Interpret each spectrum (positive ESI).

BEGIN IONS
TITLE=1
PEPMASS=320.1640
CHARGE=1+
56.050 16 C3H6N+
60.045 5 C2H6NO+
60.056 4
61.011 5 C2H5S+
69.070 4 C5H9+
70.066 35 C4H8N+
72.081 45 C4H10N+
74.060 7 C3H8NO+
84.045 12 C4H6NO+
84.081 41 C5H10N+
86.097 100 C5H12N+
87.100 5
102.055 5 C4H8NO2+
104.053 38 C4H10NS+
110.072 13 C5H8N3+
116.071 8 C5H10NO2+
120.081 24 C8H10N+
127.087 9 C6H11N2O+ (loss of C7H15NO3S)
129.103 21 C6H13N2O+ (loss of C7H13NO3S)
130.087 14 C6H12NO2+ (loss of C7H14N2O2S)
136.076 8 C8H10NO+ (loss of C5H16N2O3S)
143.118 11 C7H15N2O+ (loss of C6H11NO3S)
144.102 4 C7H14NO2+ (loss of C6H12N2O2S)
147.113 9 C6H15N2O2+ (loss of C7H11NO2S)
150.059 5 C5H12NO2S+ (loss of C8H14N2O2)
156.077 6 C6H10N3O2+ (loss of C7H16O2S)
159.092 4 C10H11N2+ (loss of C3H15NO4S)
171.113 4 C8H15N2O2+ (loss of C5H11NO2S)
172.116 28 C9H18NS+ (loss of C4H8N2O4)
189.124 14 C8H17N2O3+ (loss of C5H9NOS)
199.181 6 C11H23N2O+ (loss of C2H3NO3S)
217.137 54 C10H21N2OS+ (loss of C3H5NO3)
218.141 5
219.150 9 C13H19N2O+ (loss of H7NO3S)
245.132 12 C11H21N2O2S+ (loss of C2H5NO2)
320.163 8 precursor
END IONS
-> C13H26N3O4S+; most likely C13H25N3O4S as [M+H]+. No structure assigned. Likely class: Carboxylic acids and derivatives. Estimated probability 0.97. Retention 83 s.
Possible structures for C13H25N3O4S [M+H]+ (probability): Met-Ala-Val, CSCCC(N)C(=O)NC(C)C(=O)NC(C(=O)O)C(C)C: 0.14; Ala-Met-Val, CSCCC(NC(=O)C(C)N)C(=O)NC(C(=O)O)C(C)C: 0.04; none of these: 0.82

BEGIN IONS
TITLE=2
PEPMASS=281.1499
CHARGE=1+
56.050 1 C3H6N+
60.045 1 C2H6NO+
69.034 1 C4H5O+
69.070 1 C5H9+
70.066 6 C4H8N+
72.081 7 C4H10N+
84.045 2 C4H6NO+ (loss of C10H15NO3)
84.081 10 C5H10N+ (loss of C9H11NO4)
86.097 20 C5H12N+ (loss of C9H9NO4)
87.044 4 C4H7O2+ (loss of C10H14N2O2)
87.100 2
88.039 2 C3H6NO2+ (loss of C11H15NO2)
110.072 3
116.071 1 C5H10NO2+ (loss of C9H11NO2)
120.081 7 C8H10N+ (loss of C6H11NO4)
129.103 6 C6H13N2O+ (loss of C8H8O3)
130.087 4 C6H12NO2+ (loss of C8H9NO2)
136.076 4 C8H10NO+ (loss of C6H11NO3)
147.092 28 C9H11N2+ (loss of C5H10O4)
147.113 3 C6H15N2O2+ (loss of C8H6O2)
148.095 3
156.077 1
168.113 1
195.114 9 C10H15N2O2+ (loss of C4H6O2)
281.150 100 precursor
END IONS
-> Tentative composition C14H21N2O4+. Estimated probability 0.82. Retention 94 s.

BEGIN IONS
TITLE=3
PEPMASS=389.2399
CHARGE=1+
70.066 19 C4H8N+
72.081 77 C4H10N+
74.060 11 C3H8NO+
84.045 18 C4H6NO+
84.081 17 C5H10N+
86.097 100 C5H12N+
101.071 18 C4H9N2O+
102.055 15 C4H8NO2+
110.072 9 C5H8N3+
120.081 7 C8H10N+
129.066 6 C5H9N2O2+
129.103 11 C6H13N2O+
130.087 6 C6H12NO2+
132.102 28 C6H14NO2+
136.076 5 C8H10NO+
141.066 8 C6H9N2O2+
142.123 5 C8H16NO+
143.118 12 C7H15N2O+
145.098 9 C6H13N2O2+
157.134 5 C8H17N2O+
159.077 11 C6H11N2O3+
171.113 6 C8H15N2O2+
173.093 18 C7H13N2O3+
175.108 28 C7H15N2O3+
185.166 7 C10H21N2O+
187.072 15 C7H11N2O4+
187.145 98 C9H19N2O2+
188.148 10
197.129 5 C10H17N2O2+ (loss of C7H16N2O4)
199.181 14 C11H23N2O+ (loss of C6H10N2O5)
203.140 12 C9H19N2O3+ (loss of C8H14N2O3)
215.139 31 C10H19N2O3+ (loss of C7H14N2O3)
217.155 6 C10H21N2O3+ (loss of C7H12N2O3)
227.176 5 C12H23N2O2+ (loss of C5H10N2O4)
243.134 5 C11H19N2O4+ (loss of C6H14N2O2)
258.109 5 C10H16N3O5+ (loss of C7H17NO)
END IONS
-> C17H33N4O6+; most likely C17H32N4O6 as [M+H]+. No structure assigned. Estimated probability 0.94. Retention 86 s.

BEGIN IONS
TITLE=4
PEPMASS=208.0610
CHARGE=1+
84.960 7
162.055 100 C9H8NO2+ (loss of CH2O2)
163.058 11
208.061 15 precursor
END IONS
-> C10H10NO4+; most likely C10H9NO4 as [M+H]+. No structure assigned. Estimated probability 0.92. Retention 98 s.

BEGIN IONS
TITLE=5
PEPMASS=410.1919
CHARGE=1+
70.065 13 C4H8N+
72.081 100 C4H10N+
73.084 5
84.045 9 C4H6NO+
84.081 12 C5H10N+
86.097 15 C5H12N+
102.055 18 C4H8NO2+
110.072 5 C5H8N3+
120.081 8 C8H10N+
129.103 7 C6H13N2O+
130.087 4 C6H12NO2+
136.076 20 C8H10NO+
143.118 4 C7H15N2O+
165.055 7 C9H9O3+
182.082 16 C9H12NO3+
183.113 5 C9H15N2O2+
201.124 49 C9H17N2O3+
202.128 5
213.124 6 C10H17N2O3+ (loss of C9H11NO4)
229.119 31 C10H17N2O4+ (loss of C9H11NO3)
247.108 8
265.155 8 C14H21N2O3+ (loss of C5H7NO4)
293.113 11
END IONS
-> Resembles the [M+H]+ spectrum of Glu-Val-Phe (CC(C)C(NC(=O)C(N)CCC(=O)O)C(=O)NC(Cc1ccccc1)C(=O)O, m/z 394.1973); the precursor differs by +O. (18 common, 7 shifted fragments) Ion C19H28N3O7+, neutral C19H27N3O7. The link is tentative. Retention 93 s.

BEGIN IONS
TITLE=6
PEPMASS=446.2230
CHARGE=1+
70.066 15 C4H8N+
72.081 65 C4H10N+
74.060 6 C3H8NO+
84.045 10 C4H6NO+
84.081 12 C5H10N+
86.097 100 C5H12N+
88.039 9 C3H6NO2+
101.071 8 C4H9N2O+
102.055 9 C4H8NO2+
110.072 5 C5H8N3+
116.071 12 C5H10NO2+
129.103 9 C6H13N2O+
130.087 5 C6H12NO2+
132.102 6 C6H14NO2+
133.061 8 C4H9N2O3+
141.067 5 C6H9N2O2+
143.118 5 C7H15N2O+
147.077 7 C5H11N2O3+
173.129 7 C8H17N2O2+
183.113 6 C9H15N2O2+
185.056 9 C7H9N2O4+
186.088 5 C7H12N3O3+
187.145 9 C9H19N2O2+
197.129 5 C10H17N2O2+
201.088 13 C8H13N2O4+
201.124 25 C9H17N2O3+
202.083 5 C7H12N3O4+
212.067 6 C8H10N3O4+
213.051 7 C8H9N2O5+
215.140 7 C10H19N2O3+
216.134 7 C9H18N3O3+
217.155 29 C10H21N2O3+
219.134 7 C9H19N2O4+
229.118 8 C10H17N2O4+
230.077 39 C8H12N3O5+
231.171 11 C11H23N2O3+
END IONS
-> C18H32N5O8+; most likely C18H31N5O8 as [M+H]+. No structure assigned. Likely class: Polypeptides. Estimated probability 0.97. Retention 75 s.

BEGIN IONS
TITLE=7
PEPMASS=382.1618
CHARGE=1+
56.050 12 C3H6N+
60.045 20 C2H6NO+
70.065 34 C4H8N+
72.081 39 C4H10N+
74.060 52 C3H8NO+
84.045 26 C4H6NO+
84.081 34 C5H10N+
86.097 47 C5H12N+
87.055 9 C3H7N2O+
88.039 10 C3H6NO2+
101.071 14 C4H9N2O+
102.055 14 C4H8NO2+
104.053 7
110.072 29 C5H8N3+
116.071 9 C5H10NO2+
120.081 82 C8H10N+
121.085 8
126.055 28 C6H8NO2+
129.066 29 C5H9N2O2+
129.103 22 C6H13N2O+
130.087 17 C6H12NO2+
136.076 22 C8H10NO+
144.066 17 C6H10NO3+
145.098 12 C6H13N2O2+
147.113 9 C6H15N2O2+
153.066 7 C7H9N2O2+
154.050 23 C7H8NO3+
156.077 8 C6H10N3O2+
166.087 60 C9H12NO2+
171.077 63 C7H11N2O3+
189.088 100 C7H13N2O4+ (loss of C10H11NO3)
190.091 8
207.113 8 C11H15N2O2+ (loss of C6H9NO5)
217.082 77 C8H13N2O5+ (loss of C9H11NO2)
237.124 11 C12H17N2O3+ (loss of C5H7NO4)
281.114 10 C13H17N2O5+ (loss of C4H7NO2)
END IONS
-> C17H24N3O7+; most likely C17H23N3O7 as [M+H]+. No structure assigned. Estimated probability 0.96. Retention 95 s.
Possible structures for C17H23N3O7 [M+H]+ (probability): Asp-Thr-Phe, CC(O)C(NC(=O)C(N)CC(=O)O)C(=O)NC(Cc1ccccc1)C(=O)O: 0.09; Ser-Glu-Phe, NC(CO)C(=O)NC(CCC(=O)O)C(=O)NC(Cc1ccccc1)C(=O)O: 0.07; Glu-Ser-Phe, NC(CCC(=O)O)C(=O)NC(CO)C(=O)NC(Cc1ccccc1)C(=O)O: 0.04; none of these: 0.80

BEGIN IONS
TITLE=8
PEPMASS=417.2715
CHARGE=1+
70.065 8 C4H8N+
72.081 56 C4H10N+
84.081 6 C5H10N+
86.097 100 C5H12N+
87.100 6
110.072 4 C5H8N3+
129.103 5 C6H13N2O+
143.118 5 C7H15N2O+
171.150 34 C9H19N2O+
199.145 29 C10H19N2O2+
199.181 5 C11H23N2O+
201.124 5 C9H17N2O3+
219.134 23 C9H19N2O4+ (loss of C10H18N2O2)
END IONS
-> C19H37N4O6+; most likely C19H36N4O6 as [M+H]+. No structure assigned. Likely class: Polypeptides. Estimated probability 0.98. Retention 99 s.
Possible structures for C19H36N4O6 [M+H]+ (probability): CCC(C)C(NC(=O)C(NC(=O)C(N)C(C)C)C(C)C)C(=O)NC(CO)C(=O)O (in silico): 0.08; CC(C)CC(NC(=O)C(NC(=O)C(N)C(C)C)C(C)C)C(=O)NC(CO)C(=O)O (in silico): 0.03; none of these: 0.89

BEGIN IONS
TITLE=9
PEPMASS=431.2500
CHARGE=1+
70.066 10 C4H8N+
72.081 81 C4H10N+
73.084 4
74.060 9 C3H8NO+
84.045 7 C4H6NO+
84.081 10 C5H10N+
86.097 100 C5H12N+
101.071 5 C4H9N2O+
102.055 6 C4H8NO2+
110.072 16 C5H8N3+
129.103 9 C6H13N2O+
130.087 6 C6H12NO2+
143.118 4 C7H15N2O+
147.077 4 C5H11N2O3+
148.061 16 C5H10NO4+
157.134 5 C8H17N2O+
159.113 4 C7H15N2O2+
171.150 10 C9H19N2O+
185.129 5 C9H17N2O2+
185.166 31 C10H21N2O+
186.124 7 C8H16N3O2+
187.072 4 C7H11N2O4+
187.108 15 C8H15N2O3+
199.145 7 C10H19N2O2+
201.088 7 C8H13N2O4+
213.160 18 C11H21N2O2+
214.119 5 C9H16N3O3+
215.103 7 C9H15N2O4+
219.098 22 C8H15N2O5+
219.134 7 C9H19N2O4+
223.156 6
228.135 4 C10H18N3O3+
233.114 5 C9H17N2O5+ (loss of C10H18N2O2)
242.150 4 C11H20N3O3+ (loss of C8H15NO4)
251.151 5
284.197 5 C14H26N3O3+ (loss of C5H9NO4)
END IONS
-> C19H35N4O7+; most likely C19H34N4O7 as [M+H]+. No structure assigned. Likely class: Polypeptides. Estimated probability 0.96. Retention 76 s.

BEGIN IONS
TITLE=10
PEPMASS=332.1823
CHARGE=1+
56.050 6 C3H6N+
70.066 13 C4H8N+
72.081 64 C4H10N+
74.060 22 C3H8NO+
84.045 20 C4H6NO+
84.081 13 C5H10N+
86.097 81 C5H12N+
102.055 66 C4H8NO2+
104.053 10
112.076 9 C6H10NO+
114.067 8 C4H8N3O+
116.071 6 C5H10NO2+
118.087 7 C5H12NO2+
128.071 10 C6H10NO2+
129.103 8 C6H13N2O+
130.087 49 C6H12NO2+
132.102 33 C6H14NO2+
155.082 37 C7H11N2O2+ (loss of C7H15NO4)
157.097 18 C7H13N2O2+ (loss of C7H13NO4)
169.097 8 C8H13N2O2+ (loss of C6H13NO4)
169.134 16 C9H17N2O+ (loss of C5H9NO5)
173.093 100 C7H13N2O3+ (loss of C7H13NO3)
174.096 9
175.108 39 C7H15N2O3+ (loss of C7H11NO3)
185.093 6 C8H13N2O3+ (loss of C6H13NO3)
187.108 15 C8H15N2O3+ (loss of C6H11NO3)
197.129 11 C10H17N2O2+ (loss of C4H9NO4)
201.088 56 C8H13N2O4+ (loss of C6H13NO2)
202.087 8 C12H12NO2+ (loss of C2H14N2O4)
203.103 35 C8H15N2O4+ (loss of C6H11NO2)
215.103 13 C9H15N2O4+ (loss of C5H11NO2)
217.137 11
233.114 10 C9H17N2O5+ (loss of C5H9NO)
233.150 9 C10H21N2O4+ (loss of C4H5NO2)
243.134 12 C11H19N2O4+ (loss of C3H7NO2)
272.161 16 C12H22N3O4+ (loss of C2H4O2)
END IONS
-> C14H26N3O6+; most likely C14H25N3O6 as [M+H]+. No structure assigned. Estimated probability 0.97. Retention 80 s.

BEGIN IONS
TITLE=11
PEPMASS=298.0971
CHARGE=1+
70.065 12
72.081 4
84.081 7
86.097 14
116.071 13
130.087 6
136.062 100 C5H6N5+ (loss of C6H10O3S)
137.066 5
229.155 5
END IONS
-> Formula C11H15N5O3S, ion [M+H]+. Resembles 5'-methylthioadenosine (CSCC1OC(n2cnc3c(N)ncnc32)C(O)C1O) but not peak for peak; possibly an isomer. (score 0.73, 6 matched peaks). Retention 73 s.

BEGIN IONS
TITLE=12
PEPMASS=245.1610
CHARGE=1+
72.081 5 C4H10N+ (loss of C6H11N3O3)
86.097 11 C5H12N+ (loss of C5H9N3O3)
114.067 100 C4H8N3O+ (loss of C6H13NO2)
115.070 4
132.102 5 C6H14NO2+ (loss of C4H7N3O)
188.071 7
197.093 5
228.069 4
245.161 18 precursor
END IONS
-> C10H21N4O3+; most likely C10H20N4O3 as [M+H]+. No structure assigned. Likely class: Carboxylic acids and derivatives. Estimated probability 0.98. Retention 68 s.
Possible structures for C10H20N4O3 [M+H]+ (probability): CCC(C)C(NC(=O)CN(C)C(=N)N)C(=O)O: 0.06; CC(C)CC(NC(=O)CN(C)C(=N)N)C(=O)O: 0.06; none of these: 0.88

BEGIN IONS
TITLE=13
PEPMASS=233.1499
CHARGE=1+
60.045 38 C2H6NO+ (loss of C8H15NO3)
70.029 6
70.065 4 C4H8N+ (loss of C6H13NO4)
72.081 5 C4H10N+ (loss of C6H11NO4)
74.060 5 C3H8NO+ (loss of C7H13NO3)
84.081 7 C5H10N+ (loss of C5H11NO4)
86.097 93 C5H12N+ (loss of C5H9NO4)
87.055 5 C3H7N2O+ (loss of C7H14O3)
87.100 5
104.071 32
110.072 4
114.067 22
120.081 10
146.118 100 C7H16NO2+ (loss of C3H5NO2)
147.121 8
173.129 41 C8H17N2O2+ (loss of C2H4O2)
225.098 5
233.150 11 precursor
END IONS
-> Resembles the [M+H]+ spectrum of Ser-Ile (CCC(C)C(NC(=O)C(N)CO)C(=O)O, m/z 219.1339); the precursor differs by +CH2. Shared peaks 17, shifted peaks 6. Formula C10H20N2O4, [M+H]+. Most simply one more CH2 (methylated form or homolog), position undetermined. The scaffold is a hypothesis. Retention 103 s.

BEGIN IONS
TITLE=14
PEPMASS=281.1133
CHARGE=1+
60.045 6
70.065 6
72.081 16
84.081 19
86.097 26
87.055 5
88.039 32 C3H6NO2+ (loss of C10H11NO3)
91.054 7 C7H7+ (loss of C6H10N2O5)
120.081 100 C8H10N+ (loss of C5H7NO5)
121.084 11
129.103 17
130.066 5 C9H8N+ (loss of C4H9NO5)
130.087 6
131.050 5 C9H7O+ (loss of C4H10N2O4)
136.076 8
147.113 4
166.050 4
166.087 69 C9H12NO2+ (loss of C4H5NO3)
167.090 9
172.076 4 C11H10NO+ (loss of C2H7NO4)
173.129 11
175.087 25 C10H11N2O+ (loss of C3H6O4)
200.071 27 C12H10NO2+ (loss of CH7NO3)
201.075 5
217.097 5 C12H13N2O2+ (loss of CH2O2 + H2O)
221.092 13 C11H13N2O3+ (loss of C2H4O2)
235.108 22 C12H15N2O3+ (loss of CH2O2)
246.076 13 C13H12NO4+ (loss of H2O + NH3)
281.113 6 precursor
END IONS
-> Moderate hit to Asp-Phe, NC(CC(=O)O)C(O)=NC(Cc1ccccc1)C(=O)O; C13H16N2O5 as [M+H]+. The formula is firmer than the structure. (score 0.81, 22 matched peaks). Retention 71 s.

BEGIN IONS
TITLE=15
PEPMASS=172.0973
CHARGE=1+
68.050 5 C4H6N+ (loss of C4H8O3)
70.029 6 C3H4NO+ (loss of C5H10O2)
70.066 8 C4H8N+ (loss of C4H6O3)
72.045 7 C3H6NO+ (loss of C5H8O2)
72.081 7 C4H10N+ (loss of C4H4O3)
81.070 5 C6H9+ (loss of C2H5NO3)
82.065 6 C5H8N+ (loss of C3H6O3)
84.081 19 C5H10N+ (loss of C3H4O3)
86.097 27 C5H12N+ (loss of C3H2O3)
89.071 9
89.940 6
95.086 5 C7H11+ (loss of CH3NO3)
98.097 9 C6H12N+ (loss of C2H2O3)
99.092 5
103.054 7
108.081 6 C7H10N+ (loss of CH2O2 + H2O)
109.102 5
113.964 9
120.081 10
122.020 10
126.092 100 C7H12NO+ (loss of CH2O2)
126.128 5
127.095 8
128.107 5 C7H14NO+ (loss of CO2)
129.096 7
130.967 13
131.930 5
132.102 5
146.060 5
148.977 24
149.941 13
150.015 21
154.087 7 C8H12NO2+ (loss of H2O)
156.081 7
156.102 8
172.097 31 precursor
END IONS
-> Composition C8H14NO3+; not identified further. Estimated probability 0.95. Retention 96 s.

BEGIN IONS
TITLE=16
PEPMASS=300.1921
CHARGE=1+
70.065 41 C4H8N+
72.081 28 C4H10N+
84.081 10 C5H10N+
86.097 50 C5H12N+
114.067 100 C4H8N3O+ (loss of C10H18O3)
116.071 45 C5H10NO2+ (loss of C9H16N2O2)
129.103 10 C6H13N2O+ (loss of C8H13NO3)
130.087 33 C6H12NO2+ (loss of C8H14N2O2)
136.062 8
141.103 11 C7H13N2O+ (loss of C7H13NO3)
142.087 7 C7H12NO2+ (loss of C7H14N2O2)
143.118 5 C7H15N2O+ (loss of C7H11NO3)
157.134 7 C8H17N2O+ (loss of C6H9NO3)
166.061 5
169.097 8 C8H13N2O2+ (loss of C6H13NO2)
185.165 11 C10H21N2O+ (loss of C4H5NO3)
187.108 5 C8H15N2O3+ (loss of C6H11NO)
201.124 6 C9H17N2O3+ (loss of C5H9NO)
229.155 19 C11H21N2O3+ (loss of C3H5NO)
243.171 6 C12H23N2O3+ (loss of C2H3NO)
300.193 5 precursor
END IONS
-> C14H26N3O4+; most likely C14H25N3O4 as [M+H]+. No structure assigned. Estimated probability 0.99. Retention 74 s.
Possible structures for C14H25N3O4 [M+H]+ (probability): Ala-Ile-Pro, CCC(C)C(NC(=O)C(C)N)C(=O)N1CCCC1C(=O)O: 0.14; none of these: 0.86

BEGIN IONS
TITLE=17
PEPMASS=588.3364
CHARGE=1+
70.065 4 C4H8N+
84.045 5 C4H6NO+
86.097 100 C5H12N+
87.100 5
101.071 6 C4H9N2O+
130.050 25 C5H8NO3+
145.061 4 C5H9N2O3+
147.077 72 C5H11N2O3+
198.088 14 C8H12N3O3+
199.181 44 C11H23N2O+
200.185 5
201.088 9 C8H13N2O4+
216.098 4 C8H14N3O4+
218.114 24 C8H16N3O4+
227.176 15 C12H23N2O2+
240.135 6 C11H18N3O3+
284.197 4 C14H26N3O3+
311.172 6
329.182 7
344.157 5 C13H22N5O6+
362.168 9 C13H24N5O7+
588.336 6 precursor
END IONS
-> C25H46N7O9+; most likely C25H45N7O9 as [M+H]+. No structure assigned. Estimated probability 0.92. Retention 94 s.

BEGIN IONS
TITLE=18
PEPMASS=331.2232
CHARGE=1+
56.050 5 C3H6N+
70.066 28 C4H8N+
72.081 31 C4H10N+
74.060 6 C3H8NO+
84.045 8 C4H6NO+
84.081 100 C5H10N+
85.084 6
86.097 68 C5H12N+
87.100 4
102.055 5 C4H8NO2+
110.072 9
116.071 7 C5H10NO2+
120.081 13 C8H10N+
129.103 14 C6H13N2O+
130.087 92 C6H12NO2+
131.090 8
136.076 15 C8H10NO+ (loss of C8H21NO4)
147.113 7 C6H15N2O2+ (loss of C10H16O3)
157.134 6 C8H17N2O+ (loss of C8H14O4)
175.119 4
185.165 12 C10H21N2O+ (loss of C6H10O4)
230.159 5
268.191 18 C15H26NO3+ (loss of CH5NO2)
272.172 5
331.223 46 precursor
END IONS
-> C16H31N2O5+; most likely C16H30N2O5 as [M+H]+. No structure assigned. Likely class: Carboxylic acids and derivatives. Estimated probability 0.96. Retention 92 s.

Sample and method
Sample origin: Mus musculus
MS platform: Q-Exactive
Study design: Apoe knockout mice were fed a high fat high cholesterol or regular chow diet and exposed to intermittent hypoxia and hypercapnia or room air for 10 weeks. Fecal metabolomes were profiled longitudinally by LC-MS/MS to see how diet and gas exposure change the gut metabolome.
Genotype: Apoe knockout
Material: feces
Dataset: ApoEKO IHC mousegut
Accession: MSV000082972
